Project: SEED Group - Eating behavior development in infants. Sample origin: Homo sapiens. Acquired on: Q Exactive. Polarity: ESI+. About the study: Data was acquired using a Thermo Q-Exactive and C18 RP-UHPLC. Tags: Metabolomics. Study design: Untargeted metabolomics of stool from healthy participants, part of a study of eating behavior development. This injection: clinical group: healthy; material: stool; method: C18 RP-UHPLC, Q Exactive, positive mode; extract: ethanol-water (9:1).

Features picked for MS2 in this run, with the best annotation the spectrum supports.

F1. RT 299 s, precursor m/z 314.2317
314.232 [306] = C17H32NO4+ precursor
255.159 [160] = C14H23O4+ (loss of C3H9N)
171.138 [82] = C10H19O2+
153.127 [142] = C10H17O+
137.060 [78] = C8H9O2+
128.143 [151] = C8H18N+
85.028 [1000] = C4H5O2+
73.029 [36]
69.070 [48] = C5H9+
60.081 [71] = C3H10N+
ID: CAR 10:1, C17H31NO4, [M+H]+; acylcarnitine by its class-specific fragments.

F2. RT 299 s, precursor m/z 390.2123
211.133 [327] = C12H19O3+
193.122 [151] = C12H17O2+
151.112 [1000] = C10H15O+
149.023 [92] = C8H5O3+
133.101 [774]
105.070 [276] = C8H9+
95.085 [92] = C7H11+
93.070 [125] = C7H9+
91.054 [281] = C7H7+
83.049 [154] = C5H7O+
ID: Ion C18H32NO8+, likely [M+NH4]+ of C18H28O8; structure open. (p = 0.99)

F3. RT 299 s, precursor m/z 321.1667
321.167 [1000] = C16H26NaO5+ precursor
262.149 [49]
261.146 [657] = C14H22NaO3+ (loss of C2H4O2)
201.125 [81] = C12H18NaO+
179.143 [57] = C12H19O+
161.133 [70] = C12H17+
135.117 [75] = C10H15+
121.101 [68] = C9H13+
95.085 [111] = C7H11+
81.070 [63] = C6H9+
ID: Ion C16H26NaO5+, likely [M+Na]+ of C16H26O5; structure open. (p = 0.93)

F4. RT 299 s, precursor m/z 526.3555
508.346 [709] = C29H50NO4S+ (loss of H2O)
490.335 [636] = C29H48NO3S+ (loss of 2 H2O)
165.091 [630] = C10H13O2+
161.133 [568] = C12H17+
145.101 [808] = C11H13+
121.101 [545] = C9H13+
107.085 [567] = C8H11+
95.086 [1000] = C7H11+
93.070 [634] = C7H9+
81.070 [953] = C6H9+
ID: Ion C29H52NO5S+, likely [M+H]+ of C29H51NO5S; structure open. Class: Steroids and steroid derivatives. (p = 0.90)

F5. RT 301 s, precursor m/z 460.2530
203.143 [883] = C14H19O+
185.132 [272] = C14H17+
161.132 [189] = C12H17+
145.101 [1000] = C11H13+
143.085 [195] = C11H11+
133.101 [194]
119.085 [592] = C9H11+
117.070 [194] = C9H9+
95.049 [433] = C6H7O+
91.054 [152] = C7H7+
ID: Ion C22H38NO9+, likely [M+NH4]+ of C22H34O9; structure open. (p = 0.96)

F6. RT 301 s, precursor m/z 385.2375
187.148 [639] = C14H19+
147.117 [1000] = C11H15+
145.101 [894] = C11H13+
131.086 [504] = C10H11+
119.085 [619] = C9H11+
105.070 [473] = C8H9+
95.086 [390] = C7H11+
93.070 [362] = C7H9+
91.054 [374] = C7H7+
81.070 [460] = C6H9+
ID: Composition C24H33O4+; not identified further. (p = 1.00)

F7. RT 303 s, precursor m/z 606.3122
527.457 [493]
289.179 [261] = C18H25O3+
229.159 [924] = C16H21O+
211.148 [514] = C16H19+
171.117 [1000] = C13H15+
169.101 [287] = C13H13+
155.086 [260] = C12H11+
143.085 [314] = C11H11+
131.085 [281] = C10H11+
129.070 [254] = C10H9+
ID: Ion C28H48NO13+, likely [M+NH4]+ of C28H44O13; structure open. (p = 0.98)

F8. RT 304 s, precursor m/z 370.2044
370.205 [1000] = C19H32NO4S+ precursor
324.199 [482] = C18H30NO2S+ (loss of CH2O2)
310.183 [666] = C17H28NO2S+ (loss of C2H4O2)
264.178 [192] = C16H26NS+
132.011 [974] = C4H6NO2S+
119.085 [166] = C9H11+
116.071 [335] = C5H10NO2+
95.085 [160] = C7H11+
86.006 [139] = C3H4NS+
81.070 [151] = C6H9+
ID: Ion C19H32NO4S+, likely [M+H]+ of C19H31NO4S; structure open. (p = 0.88)

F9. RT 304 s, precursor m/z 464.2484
148.120 [62]
147.117 [1000] = C11H15+
119.085 [265] = C9H11+
105.070 [278] = C8H9+
93.070 [36]
91.054 [206] = C7H7+
81.070 [49] = C6H9+
79.054 [30]
69.070 [39]
67.054 [42] = C5H7+
ID: Ion C21H38NO10+, likely [M+NH4]+ of C21H34O10; structure open. Class: Carboxylic acids and derivatives. (p = 0.95)

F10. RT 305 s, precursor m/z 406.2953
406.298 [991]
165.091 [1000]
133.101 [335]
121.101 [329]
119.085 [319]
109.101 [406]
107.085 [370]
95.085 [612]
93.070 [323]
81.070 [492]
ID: No annotation.

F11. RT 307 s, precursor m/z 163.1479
163.148 [1000] = C12H19+ precursor
135.117 [152] = C10H15+ (loss of C2H4)
121.101 [504] = C9H13+ (loss of C3H6)
107.085 [811] = C8H11+ (loss of C4H8)
95.085 [362] = C7H11+ (loss of C5H8)
93.070 [429] = C7H9+ (loss of C5H10)
83.086 [101] = C6H11+ (loss of C6H8)
81.070 [386] = C6H9+ (loss of C6H10)
79.054 [191] = C6H7+ (loss of C6H12)
69.070 [130] = C5H9+ (loss of C7H10)
ID: Composition C12H19+; not identified further. (p = 1.00)

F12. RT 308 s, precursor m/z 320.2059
255.126 [48]
243.159 [137] = C13H23O4+ (loss of C2H7NO2)
183.138 [189] = C11H19O2+
141.127 [46] = C9H17O+
124.120 [50]
123.117 [1000] = C9H15+
95.085 [41] = C7H11+
85.065 [47] = C5H9O+
81.070 [981] = C6H9+
67.055 [393] = C5H7+
ID: Ion C15H30NO6+, likely [M+NH4]+ of C15H26O6; structure open. (p = 1.00).
Ranked candidates for C15H26O6 [M+NH4]+: 2,2-bis(acetyloxymethyl)heptyl acetate, CCCCCC(COC(C)=O)(COC(C)=O)COC(C)=O (32%); (6,7-diacetyloxy-5-ethylheptyl) acetate, CCC(CCCCOC(C)=O)C(COC(C)=O)OC(C)=O (4%); CCCCCCC(OC(C)=O)C(COC(C)=O)OC(C)=O (in silico) (4%); none of these (60%)

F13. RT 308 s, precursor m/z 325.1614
325.162 [1000] = C15H26NaO6+ precursor
266.144 [41]
265.141 [523] = C13H22NaO4+ (loss of C2H4O2)
205.120 [66] = C11H18NaO2+
183.138 [41] = C11H19O2+
147.117 [58] = C11H15+
128.071 [58]
123.117 [364] = C9H15+
81.070 [393] = C6H9+
67.055 [164] = C5H7+
ID: Ion C15H26NaO6+, likely [M+Na]+ of C15H26O6; structure open. Class: Carboxylic acids and derivatives. (p = 0.98).
Ranked candidates for C15H26O6 [M+Na]+: (3,6-diacetyloxy-2,4-dimethylheptyl) acetate, CC(=O)OCC(C)C(OC(C)=O)C(C)CC(C)OC(C)=O (5%); [(3R,4S,6R)-4,6-diacetyloxy-7-methyloctan-3-yl] acetate, CCC(OC(C)=O)C(CC(OC(C)=O)C(C)C)OC(C)=O (4%); CCCCCC(OC(C)=O)C(CCOC(C)=O)OC(C)=O (in silico) (3%); none of these (88%)

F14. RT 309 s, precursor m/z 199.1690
163.148 [936] = C12H19+ (loss of 2 H2O)
121.101 [456] = C9H13+ (loss of C3H10O2)
107.086 [659] = C8H11+ (loss of C4H12O2)
97.101 [724] = C7H13+
95.085 [402] = C7H11+
83.086 [1000] = C6H11+
81.070 [583] = C6H9+
69.070 [595] = C5H9+
57.070 [380] = C4H9+
55.055 [490] = C4H7+
ID: Composition C12H23O2+; not identified further. (p = 1.00).
Ranked candidates: 5-Dodecanolide, CCCCCCCC1CCCC(=O)O1 as [M+H]+ (9%); 3-hydroxylauric acid, CCCCCCCCCC(O)CC(=O)O as [M+H-H2O]+ (6%); 12-Hydroxy lauric acid, O=C(O)CCCCCCCCCCCO as [M+H-H2O]+ (4%); none of these (81%)

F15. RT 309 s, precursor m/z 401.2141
401.215 [1000] = C18H34NaO8+ precursor
343.209 [44] = C16H32NaO6+ (loss of C2H2O2)
276.114 [13]
275.110 [258] = C10H20NaO7+
231.084 [68] = C8H16NaO6+
203.143 [13] = C14H19O+
151.075 [13] = C9H11O2+
145.101 [12] = C11H13+
95.049 [20] = C6H7O+
81.070 [10]
ID: Ion C18H34NaO8+, likely [M+Na]+ of C18H34O8; structure open. (p = 0.96).
Ranked candidates for C18H34O8 [M+Na]+: CCCCCCCC(=O)OCCOCCOCCOCCOCC(=O)O (48%); CCCCC(CC)C(=O)OCCOCCOCCOCCOCC(=O)O (25%); none of these (27%)

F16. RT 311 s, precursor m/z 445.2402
445.241 [1000] = C20H38NaO9+ precursor
401.214 [9] = C18H34NaO8+ (loss of C2H4O)
399.188 [16]
398.184 [24]
387.235 [76] = C18H36NaO7+ (loss of C2H2O2)
375.169 [11]
320.140 [13]
319.136 [220] = C12H24NaO8+
275.110 [76] = C10H20NaO7+
261.131 [17] = C10H22NaO6+
ID: Ion C20H38NaO9+, likely [M+Na]+ of C20H38O9; structure open. Class: Carboxylic acids and derivatives. (p = 0.97).
Ranked candidates for C20H38O9 [M+Na]+: CCCCCCCC(=O)OCCOCCOCCOCCOCCOCC(=O)O (45%); CCCCC(CC)C(=O)OCCOCCOCCOCCOCCOCC(=O)O (26%); none of these (29%)

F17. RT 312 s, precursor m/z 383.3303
365.320 [430] = C27H41+ (loss of H2O)
343.131 [724]
159.117 [428] = C12H15+
157.101 [449] = C12H13+
147.117 [375] = C11H15+
145.101 [429] = C11H13+
109.101 [451] = C8H13+
95.085 [481] = C7H11+
81.070 [1000] = C6H9+
69.070 [518] = C5H9+
ID: Composition C27H43O+; not identified further. (p = 1.00)

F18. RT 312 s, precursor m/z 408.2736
408.274 [328] = C23H38NO5+ precursor
349.201 [147] = C20H29O5+ (loss of C3H9N)
238.083 [128] = C12H14O5+•
139.112 [87] = C9H15O+
135.044 [78] = C8H7O2+
109.065 [108] = C7H9O+
107.049 [201] = C7H7O+
85.028 [1000] = C4H5O2+
81.070 [73] = C6H9+
69.070 [161] = C5H9+
ID: Level 3: CAR 16:4;O | C23H37NO5 | [M+H]+. Only the carbons, unsaturation and extra oxygens of the chain are known.

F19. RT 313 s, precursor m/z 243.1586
124.120 [39]
123.117 [735] = C9H15+
95.085 [55] = C7H11+
82.073 [34]
81.070 [1000] = C6H9+
79.054 [28]
67.055 [134] = C5H7+
57.070 [28]
ID: Ion C13H23O4+, likely [M+H]+ of C13H22O4; structure open. (p = 0.94)

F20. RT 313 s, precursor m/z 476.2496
412.124 [215]
219.138 [749] = C14H19O2+
201.127 [256] = C14H17O+
183.117 [244] = C14H15+
177.127 [290] = C12H17O+
165.091 [285] = C10H13O2+
159.117 [1000] = C12H15+
119.085 [334] = C9H11+
105.070 [200] = C8H9+
81.070 [232] = C6H9+
ID: Ion C22H38NO10+, likely [M+NH4]+ of C22H34O10; structure open. (p = 0.97)

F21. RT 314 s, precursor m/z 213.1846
177.164 [972] = C13H21+ (loss of 2 H2O)
135.117 [575] = C10H15+ (loss of C3H10O2)
121.101 [842]
97.101 [882] = C7H13+
95.085 [827] = C7H11+
83.086 [720] = C6H11+
81.070 [820] = C6H9+
69.070 [1000] = C5H9+
57.070 [563] = C4H9+
55.055 [491] = C4H7+
ID: Composition C13H25O2+; not identified further. (p = 1.00).
Ranked candidates: 13-Hydroxytridecanoic acid, O=C(O)CCCCCCCCCCCCO as [M+H-H2O]+ (4%); delta-Tridecalactone, CCCCCCCCC1CCCC(=O)O1 as [M+H]+ (4%); 8-hydroxytridecanoic acid, CCCCCC(O)CCCCCCC(=O)O as [M+H-H2O]+ (3%); none of these (89%)

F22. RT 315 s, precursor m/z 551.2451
551.246 [1000] = C26H40NaO11+ precursor
491.225 [869] = C24H36NaO9+ (loss of C2H4O2)
431.204 [467] = C22H32NaO7+
371.183 [306] = C20H28NaO5+
229.159 [396] = C16H21O+
173.132 [550] = C13H17+
145.101 [992] = C11H13+
131.085 [499] = C10H11+
117.070 [443] = C9H9+
107.085 [320] = C8H11+
ID: Ion C26H40NaO11+, likely [M+Na]+ of C26H40O11; structure open. (p = 0.99)

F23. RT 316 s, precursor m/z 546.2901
289.179 [199] = C18H25O3+
229.159 [1000] = C16H21O+
171.117 [436] = C13H15+
151.075 [196] = C9H11O2+
145.101 [560] = C11H13+
131.085 [176] = C10H11+
129.070 [167] = C10H9+
117.070 [212] = C9H9+
107.085 [169] = C8H11+
95.049 [351] = C6H7O+
ID: Ion C26H44NO11+, likely [M+NH4]+ of C26H40O11; structure open. (p = 0.99)

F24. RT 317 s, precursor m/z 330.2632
277.216 [525] = C18H29O2+ (loss of 2 H2O + NH3)
189.112 [1000] = C9H17O4+
171.102 [187] = C9H15O3+
125.096 [740] = C8H13O+
107.085 [184] = C8H11+
99.080 [117] = C6H11O+
97.101 [552] = C7H13+
83.086 [171] = C6H11+
81.070 [113] = C6H9+
67.055 [110] = C5H7+
ID: Composition C18H36NO4+; not identified further. Class: Fatty Acyls. (p = 1.00)

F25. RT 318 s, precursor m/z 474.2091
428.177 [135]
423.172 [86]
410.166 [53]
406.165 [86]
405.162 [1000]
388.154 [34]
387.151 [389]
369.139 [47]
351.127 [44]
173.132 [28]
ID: Unassigned.

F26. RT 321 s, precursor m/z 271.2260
211.206 [386] = C14H27O+ (loss of C2H4O2)
193.195 [303] = C14H25+ (loss of C2H6O3)
137.132 [228] = C10H17+
123.117 [307] = C9H15+
111.117 [255] = C8H15+
109.101 [492] = C8H13+
97.101 [345] = C7H13+
95.085 [1000] = C7H11+
81.070 [443] = C6H9+
69.070 [242] = C5H9+
ID: Composition C16H31O3+; not identified further. Class: Fatty Acyls. (p = 1.00)

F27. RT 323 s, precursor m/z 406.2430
269.174 [130] = C15H25O4+
209.154 [115] = C13H21O2+
149.132 [1000] = C11H17+
121.101 [195] = C9H13+
107.085 [355] = C8H11+
95.085 [69] = C7H11+
93.070 [351] = C7H9+
81.070 [209] = C6H9+
79.054 [122] = C6H7+
67.055 [96] = C5H7+
ID: Ion C19H36NO8+, likely [M+NH4]+ of C19H32O8; structure open. (p = 1.00)

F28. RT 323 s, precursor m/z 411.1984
411.198 [1000] = C19H32NaO8+ precursor
351.178 [690] = C17H28NaO6+ (loss of C2H4O2)
291.156 [246] = C15H24NaO4+
149.132 [542] = C11H17+
121.101 [143] = C9H13+
107.085 [289] = C8H11+
93.070 [281] = C7H9+
81.070 [175] = C6H9+
79.054 [102] = C6H7+
67.054 [77] = C5H7+
ID: Ion C19H32NaO8+, likely [M+Na]+ of C19H32O8; structure open. Class: Carboxylic acids and derivatives. (p = 0.99)

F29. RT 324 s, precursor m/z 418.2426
221.154 [814] = C14H21O2+
203.143 [377] = C14H19O+
161.132 [1000] = C12H17+
151.075 [299] = C9H11O2+
121.101 [291] = C9H13+
119.085 [296] = C9H11+
107.085 [237] = C8H11+
95.085 [296] = C7H11+
93.070 [229] = C7H9+
81.070 [352] = C6H9+
ID: Ion C20H36NO8+, likely [M+NH4]+ of C20H32O8; structure open. (p = 0.98)

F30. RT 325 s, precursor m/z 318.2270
241.180 [226] = C14H25O3+ (loss of C2H7NO2)
181.159 [1000] = C12H21O+
163.148 [987] = C12H19+
123.117 [297] = C9H15+
121.101 [223] = C9H13+
107.085 [265] = C8H11+
99.080 [449] = C6H11O+
85.065 [282] = C5H9O+
81.070 [594] = C6H9+
67.055 [292] = C5H7+
ID: Ion C16H32NO5+, likely [M+NH4]+ of C16H28O5; structure open. (p = 0.92)

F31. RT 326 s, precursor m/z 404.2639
267.195 [226] = C16H27O3+
189.164 [1000] = C14H21+
149.132 [329] = C11H17+
147.117 [218] = C11H15+
133.101 [381]
109.101 [234] = C8H13+
107.085 [247] = C8H11+
95.085 [321] = C7H11+
93.070 [165] = C7H9+
81.070 [235] = C6H9+
ID: Ion C20H38NO7+, likely [M+NH4]+ of C20H34O7; structure open. (p = 0.99)

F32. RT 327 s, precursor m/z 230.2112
230.211 [545] = C13H28NO2+ precursor
212.201 [401] = C13H26NO+ (loss of H2O)
203.220 [61]
202.216 [1000] = C12H28NO+ (loss of CO)
184.206 [95] = C12H26N+ (loss of CH2O2)
85.101 [45] = C6H13+
72.045 [120] = C3H6NO+
71.086 [48] = C5H11+
62.060 [104] = C2H8NO+
57.070 [125] = C4H9+
ID: Ion C13H28NO2+, likely [M+H]+ of C13H27NO2; structure open. (p = 0.96)

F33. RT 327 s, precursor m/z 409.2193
409.219 [1000] = C20H34NaO7+ precursor
349.198 [600] = C18H30NaO5+ (loss of C2H4O2)
289.177 [279] = C16H26NaO3+
189.164 [204] = C14H21+
149.132 [184] = C11H17+
133.101 [113]
107.085 [125] = C8H11+
95.085 [124] = C7H11+
93.070 [89] = C7H9+
81.070 [95] = C6H9+
ID: Ion C20H34NaO7+, likely [M+Na]+ of C20H34O7; structure open. (p = 0.99)

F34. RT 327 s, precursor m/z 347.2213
347.221 [144] = C21H31O4+ precursor
329.211 [251] = C21H29O3+ (loss of H2O)
311.199 [153] = C21H27O2+ (loss of 2 H2O)
217.122 [121] = C14H17O2+
205.122 [135] = C13H17O2+
203.106 [548] = C13H15O2+
177.127 [120] = C12H17O+
177.091 [135] = C11H13O2+
165.091 [1000] = C10H13O2+
149.096 [107] = C10H13O+
ID: Ion C21H31O4+, likely [M+H]+ of C21H30O4; structure open. (p = 0.96).
Ranked candidates for C21H30O4 [M+H]+: Cc1c(C)c2c(c(C)c1O)C=CC(C)(CCCC(C)CCC(=O)O)O2 (in silico) (13%); none of these (87%)

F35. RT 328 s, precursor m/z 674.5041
447.347 [28]
233.175 [42] = C12H25O4+
175.133 [130] = C9H19O3+
117.091 [376] = C6H13O2+
115.075 [52] = C6H11O2+
99.080 [21]
59.050 [1000] = C3H7O+
57.034 [79] = C3H5O+
ID: C33H68O12, seen as [M+NH4]+; assigned to PPG (11), CC(O)COC(C)COC(C)COC(C)COC(C)COC(C)COC(C)COC(C)COC(C)COC(C)COC(C)CO. (p = 0.94).
Ranked candidates for C33H68O12 [M+NH4]+: PPG (11), CC(O)COC(C)COC(C)COC(C)COC(C)COC(C)COC(C)COC(C)COC(C)COC(C)COC(C)CO (94%); none of these (6%)

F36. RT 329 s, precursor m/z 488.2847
419.177 [635]
291.195 [463] = C18H27O3+
231.174 [892] = C16H23O+
213.164 [588] = C16H21+
173.132 [1000] = C13H17+
147.117 [576] = C11H15+
131.085 [626] = C10H11+
119.085 [481] = C9H11+
107.085 [471] = C8H11+
95.049 [438] = C6H7O+
ID: Ion C24H42NO9+, likely [M+NH4]+ of C24H38O9; structure open. (p = 0.97)

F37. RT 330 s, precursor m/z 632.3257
255.174 [1000] = C18H23O+
197.132 [276] = C15H17+
171.117 [310] = C13H15+
145.101 [153] = C11H13+
143.085 [201] = C11H11+
133.101 [168]
129.070 [219] = C10H9+
105.070 [130] = C8H9+
95.049 [283] = C6H7O+
89.060 [182] = C4H9O2+
ID: Ion C30H50NO13+, likely [M+NH4]+ of C30H46O13; structure open. (p = 0.96)

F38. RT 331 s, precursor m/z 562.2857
245.153 [1000] = C16H21O2+
227.143 [148] = C16H19O+
203.143 [305] = C14H19O+
185.132 [568] = C14H17+
157.101 [178] = C12H13+
145.101 [515] = C11H13+
143.085 [245] = C11H11+
131.085 [208] = C10H11+
119.085 [197] = C9H11+
93.070 [164] = C7H9+
ID: Ion C26H44NO12+, likely [M+NH4]+ of C26H40O12; structure open. (p = 0.99)
